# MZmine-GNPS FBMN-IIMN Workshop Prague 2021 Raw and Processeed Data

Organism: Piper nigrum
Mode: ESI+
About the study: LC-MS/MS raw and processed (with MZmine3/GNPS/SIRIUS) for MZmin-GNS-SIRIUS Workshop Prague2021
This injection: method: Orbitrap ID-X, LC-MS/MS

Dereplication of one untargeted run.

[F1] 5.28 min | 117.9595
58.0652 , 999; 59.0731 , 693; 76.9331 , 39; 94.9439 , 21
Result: Not annotated.

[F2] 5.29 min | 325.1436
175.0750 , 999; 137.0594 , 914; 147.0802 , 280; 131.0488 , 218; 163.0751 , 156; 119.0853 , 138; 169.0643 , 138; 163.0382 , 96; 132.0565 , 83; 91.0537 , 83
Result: Composition C20H21O4+; not identified further. (p = 0.99).
Peaks:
- 91.0537 C7H7+
- 119.0853 C9H11+
- 131.0488 C9H7O+
- 137.0594 C8H9O2+
- 147.0802 C10H11O+
- 163.0382 C9H7O3+
- 163.0751 C10H11O2+
- 169.0643 C12H9O+
- 175.0750 C11H11O2+

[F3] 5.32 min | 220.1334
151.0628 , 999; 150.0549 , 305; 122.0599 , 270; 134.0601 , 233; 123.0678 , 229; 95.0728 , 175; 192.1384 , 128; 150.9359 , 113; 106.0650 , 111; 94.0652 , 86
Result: Ion C13H18NO2+, likely [M+H]+ of C13H17NO2; structure open. (p = 0.72).
Peaks:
- 94.0652 C6H8N+
- 106.0650 C7H8N+
- 122.0599 C7H8NO+ (loss of C6H10O)
- 123.0678 C7H9NO+•
- 134.0601 C8H8NO+ (loss of C5H10O)
- 150.0549 C8H8NO2+ (loss of C5H10)
- 151.0628 C8H9NO2+•
- 192.1384 C12H18NO+ (loss of CO)

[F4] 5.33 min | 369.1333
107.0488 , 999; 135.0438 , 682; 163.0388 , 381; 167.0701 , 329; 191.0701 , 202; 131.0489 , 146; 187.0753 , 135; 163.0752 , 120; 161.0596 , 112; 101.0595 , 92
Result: Tentative composition C21H21O6+. (p = 0.89).
Peaks:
- 101.0595 C5H9O2+
- 107.0488 C7H7O+
- 131.0489 C9H7O+
- 135.0438 C8H7O2+
- 161.0596 C10H9O2+
- 163.0388 C9H7O3+
- 163.0752 C10H11O2+
- 167.0701 C9H11O3+
- 187.0753 C12H11O2+
- 191.0701 C11H11O3+

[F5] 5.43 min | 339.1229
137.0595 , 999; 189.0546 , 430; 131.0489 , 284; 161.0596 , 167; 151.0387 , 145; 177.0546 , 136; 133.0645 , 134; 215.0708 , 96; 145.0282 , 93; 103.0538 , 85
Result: Composition C20H19O5+; not identified further. (p = 0.99).
Peaks:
- 103.0538 C8H7+
- 131.0489 C9H7O+
- 133.0645 C9H9O+
- 137.0595 C8H9O2+
- 145.0282 C9H5O2+
- 151.0387 C8H7O3+
- 161.0596 C10H9O2+
- 177.0546 C10H9O3+
- 189.0546 C11H9O3+

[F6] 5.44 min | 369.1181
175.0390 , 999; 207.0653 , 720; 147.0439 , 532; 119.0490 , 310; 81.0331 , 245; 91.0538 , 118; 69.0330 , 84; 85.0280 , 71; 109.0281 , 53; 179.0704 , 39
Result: Composition C17H21O9+; not identified further. Class: Cinnamic acids and derivatives. (p = 1.00).
Peaks:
- 69.0330 C4H5O+
- 81.0331 C5H5O+
- 85.0280 C4H5O2+
- 91.0538 C7H7+
- 109.0281 C6H5O2+
- 119.0490 C8H7O+
- 147.0439 C9H7O2+
- 175.0390 C10H7O3+
- 207.0653 C11H11O4+

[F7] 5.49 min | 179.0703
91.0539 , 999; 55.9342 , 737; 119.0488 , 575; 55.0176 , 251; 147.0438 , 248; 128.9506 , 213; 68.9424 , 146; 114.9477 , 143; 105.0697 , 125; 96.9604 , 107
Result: Composition C10H11O3+; not identified further. Possibly formed in the source. (p = 1.00).
Peaks:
- 55.0176 C3H3O+
- 91.0539 C7H7+ (loss of C3H4O3)
- 105.0697 C8H9+ (loss of C2H2O3)
- 119.0488 C8H7O+ (loss of C2H4O2)
- 147.0438 C9H7O2+ (loss of CH4O)

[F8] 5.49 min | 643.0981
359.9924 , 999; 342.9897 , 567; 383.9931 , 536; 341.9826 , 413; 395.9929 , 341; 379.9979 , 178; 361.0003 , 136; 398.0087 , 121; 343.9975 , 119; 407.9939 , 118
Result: No confident match or formula.

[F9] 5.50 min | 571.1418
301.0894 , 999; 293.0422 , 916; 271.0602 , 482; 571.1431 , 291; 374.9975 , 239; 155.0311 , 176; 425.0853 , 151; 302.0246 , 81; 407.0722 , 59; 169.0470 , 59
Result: Ion C26H28NaO13+, likely [M+Na]+ of C26H28O13; structure open. Class: Flavonoids. (p = 0.99).
Peaks:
- 155.0311 C5H8NaO4+
- 169.0470 C6H10NaO4+
- 271.0602 C15H11O5+
- 293.0422 C15H10NaO5+
- 301.0894 C11H18NaO8+
- 407.0722 C20H16NaO8+
- 425.0853 C22H17O9+
- 571.1431 C26H28NaO13+ (precursor)

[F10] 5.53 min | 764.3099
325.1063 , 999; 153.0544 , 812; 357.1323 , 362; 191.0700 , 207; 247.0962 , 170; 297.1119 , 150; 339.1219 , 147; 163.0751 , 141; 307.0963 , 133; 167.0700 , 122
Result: Ion C37H50NO16+, likely [M+NH4]+ of C37H46O16; structure open. (p = 0.92).
Peaks:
- 153.0544 C8H9O3+
- 163.0751 C10H11O2+
- 167.0700 C9H11O3+
- 191.0700 C11H11O3+
- 247.0962 C14H15O4+
- 297.1119 C18H17O4+
- 307.0963 C19H15O4+
- 325.1063 C19H17O5+
- 339.1219 C20H19O5+
- 357.1323 C20H21O6+

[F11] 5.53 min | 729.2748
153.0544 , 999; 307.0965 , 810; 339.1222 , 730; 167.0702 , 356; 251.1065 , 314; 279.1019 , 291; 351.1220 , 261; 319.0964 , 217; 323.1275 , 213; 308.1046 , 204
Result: Composition C37H45O15+; not identified further. (p = 0.92).
Peaks:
- 153.0544 C8H9O3+
- 167.0702 C9H11O3+
- 251.1065 C17H15O2+
- 279.1019 C18H15O3+
- 307.0965 C19H15O4+
- 308.1046 C19H16O4+•
- 319.0964 C20H15O4+
- 323.1275 C20H19O4+
- 339.1222 C20H19O5+
- 351.1220 C21H19O5+

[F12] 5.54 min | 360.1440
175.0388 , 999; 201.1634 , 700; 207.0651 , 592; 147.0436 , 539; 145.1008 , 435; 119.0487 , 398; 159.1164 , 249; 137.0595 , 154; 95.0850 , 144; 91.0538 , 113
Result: Composition C19H22NO6+; not identified further. (p = 0.93).
Peaks:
- 91.0538 C7H7+
- 95.0850 C7H11+
- 119.0487 C8H7O+
- 137.0595 C8H9O2+
- 145.1008 C11H13+
- 147.0436 C9H7O2+
- 159.1164 C12H15+
- 175.0388 C10H7O3+
- 207.0651 C11H11O4+

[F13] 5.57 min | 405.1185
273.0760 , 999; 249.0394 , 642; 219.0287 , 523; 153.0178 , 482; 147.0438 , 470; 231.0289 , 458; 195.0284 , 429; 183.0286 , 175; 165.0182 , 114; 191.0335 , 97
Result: Ion C20H21O9+, likely [M+H]+ of C20H20O9; structure open. Class: Flavonoids. (p = 0.97).
Peaks:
- 147.0438 C9H7O2+
- 153.0178 C7H5O4+
- 165.0182 C8H5O4+
- 183.0286 C8H7O5+
- 191.0335 C10H7O4+
- 195.0284 C9H7O5+
- 219.0287 C11H7O5+
- 231.0289 C12H7O5+
- 249.0394 C12H9O6+
- 273.0760 C15H13O5+

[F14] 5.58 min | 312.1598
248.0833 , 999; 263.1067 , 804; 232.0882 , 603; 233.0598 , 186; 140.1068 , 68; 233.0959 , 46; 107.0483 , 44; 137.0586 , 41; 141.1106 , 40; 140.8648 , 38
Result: Composition C19H22NO3+; not identified further. (p = 0.99).
Peaks:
- 107.0483 C7H7O+
- 137.0586 C8H9O2+
- 140.1068 C8H14NO+
- 232.0882 C17H12O+•
- 233.0959 C17H13O+ (loss of C2H9NO2)
- 248.0833 C17H12O2+•
- 263.1067 C18H15O2+ (loss of CH7NO)

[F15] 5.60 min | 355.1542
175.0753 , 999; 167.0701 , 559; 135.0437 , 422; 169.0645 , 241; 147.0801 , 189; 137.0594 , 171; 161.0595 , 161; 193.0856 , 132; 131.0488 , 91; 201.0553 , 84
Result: Composition C21H23O5+; not identified further. (p = 0.99).
Peaks:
- 131.0488 C9H7O+
- 135.0437 C8H7O2+
- 137.0594 C8H9O2+
- 147.0801 C10H11O+
- 161.0595 C10H9O2+
- 167.0701 C9H11O3+
- 169.0645 C12H9O+
- 175.0753 C11H11O2+
- 193.0856 C11H13O3+

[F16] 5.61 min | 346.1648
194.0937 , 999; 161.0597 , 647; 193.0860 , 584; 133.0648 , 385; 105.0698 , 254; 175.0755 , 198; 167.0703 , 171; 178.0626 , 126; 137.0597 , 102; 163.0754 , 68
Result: Composition C19H24NO5+; not identified further. (p = 0.98).
Peaks:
- 105.0698 C8H9+
- 133.0648 C9H9O+
- 137.0597 C8H9O2+
- 161.0597 C10H9O2+
- 163.0754 C10H11O2+
- 167.0703 C9H11O3+
- 175.0755 C11H11O2+
- 178.0626 C10H10O3+•
- 193.0860 C11H13O3+
- 194.0937 C11H14O3+•

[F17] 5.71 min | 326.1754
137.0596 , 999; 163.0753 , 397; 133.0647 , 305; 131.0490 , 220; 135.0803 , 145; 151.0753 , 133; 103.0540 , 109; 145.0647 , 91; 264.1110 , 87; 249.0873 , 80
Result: Composition C20H24NO3+; not identified further. (p = 1.00).
Peaks:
- 103.0540 C8H7+
- 131.0490 C9H7O+
- 133.0647 C9H9O+
- 135.0803 C9H11O+
- 137.0596 C8H9O2+
- 145.0647 C10H9O+
- 151.0753 C9H11O2+
- 163.0753 C10H11O2+

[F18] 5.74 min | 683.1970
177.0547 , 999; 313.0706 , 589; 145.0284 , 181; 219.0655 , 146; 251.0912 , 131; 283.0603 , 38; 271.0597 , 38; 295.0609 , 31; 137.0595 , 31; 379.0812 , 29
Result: Best formula C34H34O15 as [M+H]+; not identified further.
Peaks:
- 145.0284 C9H5O2+
- 177.0547 C10H9O3+
- 219.0655 C12H11O4+
- 251.0912 C13H15O5+
- 313.0706 C17H13O6+

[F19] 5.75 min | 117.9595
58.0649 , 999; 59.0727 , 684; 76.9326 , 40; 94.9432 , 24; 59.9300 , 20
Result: No confident match or formula.

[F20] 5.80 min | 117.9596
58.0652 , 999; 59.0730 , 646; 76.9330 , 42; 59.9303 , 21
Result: Not annotated.
